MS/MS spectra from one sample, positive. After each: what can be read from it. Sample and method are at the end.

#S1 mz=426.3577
strong (>30%): 426.357 [precursor] 144.102 [C7H14NO2+] 85.028 [C4H5O2+]
medium (5-30%): 367.285 [C22H39O4+ (C3H9N lost)] 283.190 [C16H27O4+] 195.176 [C13H23O+] 149.134 [C11H17+] 129.076 109.102 [C8H13+] 95.085 [C7H11+]
weak (<5%): 368.288 311.222 [C18H31O4+] 297.207 [C17H29O4+] 269.174 [C15H25O4+] 266.254 265.253 [C18H33O+] 247.241 [C18H31+] 177.164 [C13H21+] 163.145 157.047 135.117 [C10H15+] 121.100 [C9H13+] 111.116 [C8H15+] 107.084 97.102 [C7H13+] 93.067 86.030 84.080 [C5H10N+]
Annotation: acylcarnitine; CAR 18:1; C25H47NO4; [M+H]+. Retention time: 245 s.

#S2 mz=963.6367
strong (>30%): 482.325 464.312 342.309 341.305
medium (5-30%): 484.326 483.327 465.318 421.271 310.310 [C20H40NO+] 216.067 [C12H10NO3+] 155.015
weak (<5%): 546.346 482.235 482.197 466.320 442.713 342.243 341.191 311.317 296.729 267.267 227.146 217.067 198.052 [C5H13NO5P+] 184.074 173.019 138.064 104.108
Annotation: Ion formula C46H97N2O14P2+; adduct and structure open. Class: Glycerophospholipids. Confidence 0.95. Retention time: 254 s.

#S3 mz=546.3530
strong (>30%): 487.279 [C23H45NaO7P+ (C3H9N lost)] 104.107 [C5H14NO+]
medium (5-30%): 546.352 [precursor] 488.283 341.306 [C21H41O3+] 146.983
weak (<5%): 489.284 443.254 342.310 184.073 176.993 164.993 105.108 86.096 [C5H12N+]
Annotation: [M+Na]+ of LPC 18:0, C26H54NO7P; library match, given at the level the spectrum supports. The spectrum gives chain length, not branching or attachment site. Compound class: lysophosphatidylcholine. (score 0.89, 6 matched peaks). Retention time: 263 s.

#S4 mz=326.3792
strong (>30%): 326.379 [precursor] 186.223 [C12H28N+]
weak (<5%): 187.226 184.207 [C12H26N+]
Annotation: Didecyl-dimethylammonium, CCCCCCCCCC[N+](C)(C)CCCCCCCCCC or a close isomer (C22H48N, [M]+). Class: Organonitrogen compounds. Confidence 0.95. Retention time: 267 s.
Possible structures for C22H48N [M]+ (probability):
  Didecyl-dimethylammonium, CCCCCCCCCC[N+](C)(C)CCCCCCCCCC (0.48)
  not listed (0.52)

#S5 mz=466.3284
strong (>30%): 294.316 [C20H40N+]
medium (5-30%): 392.292 [C20H43NO4P+ (C3H6O2 lost)] 313.330 312.326 [C20H42NO+] 295.318 155.011
weak (<5%): 437.206 393.299 297.062 296.325 212.992 156.963 149.132 136.017 124.009 98.981 95.079
Annotation: C23H49NO6P+; most likely C23H48NO6P as [M+H]+. No structure assigned. Class: Glycerophospholipids. Confidence 0.95. Retention time: 268 s.
Possible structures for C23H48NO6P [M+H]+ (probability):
  CCCCCCCCC=CCCCCCCCCNCCOP(=O)(O)OCC(O)CO (in silico) (0.09)
  not listed (0.91)

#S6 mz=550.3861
strong (>30%): 184.074
medium (5-30%): 550.384 [precursor] 185.076 125.001 [C2H6O4P+] 104.107 [C5H14NO+]
weak (<5%): 532.377 367.321 258.109 186.078 105.110 86.095
Annotation: LPC 20:1, C28H56NO7P, [M+H]+; lysophosphatidylcholine by its class-specific fragments. The chain is known only by its carbons and double bonds. Retention time: 270 s.

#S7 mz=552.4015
strong (>30%): 184.074 104.107 [C5H14NO+]
medium (5-30%): 552.400 [precursor] 369.339 185.078 124.999 [C2H6O4P+]
weak (<5%): 550.383 532.381 495.240 479.140 347.193 278.295 258.108 258.077 247.105 221.012 201.998 200.044 186.074 184.027 183.982 181.024 180.151 147.113 143.012 98.983 87.103 86.096 [C5H12N+]
Annotation: [M+H]+ of LPC 20:0, C28H58NO7P (rule-based lipid annotation). Retention time: 276 s.

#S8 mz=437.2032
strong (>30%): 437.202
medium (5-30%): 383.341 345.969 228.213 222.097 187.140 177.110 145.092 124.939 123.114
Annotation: No annotation. Retention time: 284 s.

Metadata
Species: Mus musculus
Mass spectrometer: impact
Study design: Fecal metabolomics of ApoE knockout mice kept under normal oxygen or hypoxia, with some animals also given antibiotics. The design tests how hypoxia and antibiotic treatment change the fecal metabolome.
Material: feces
Genotype: ApoE knockout
Title: ApoE-Knockout Mice Hypoxia Antibiotics
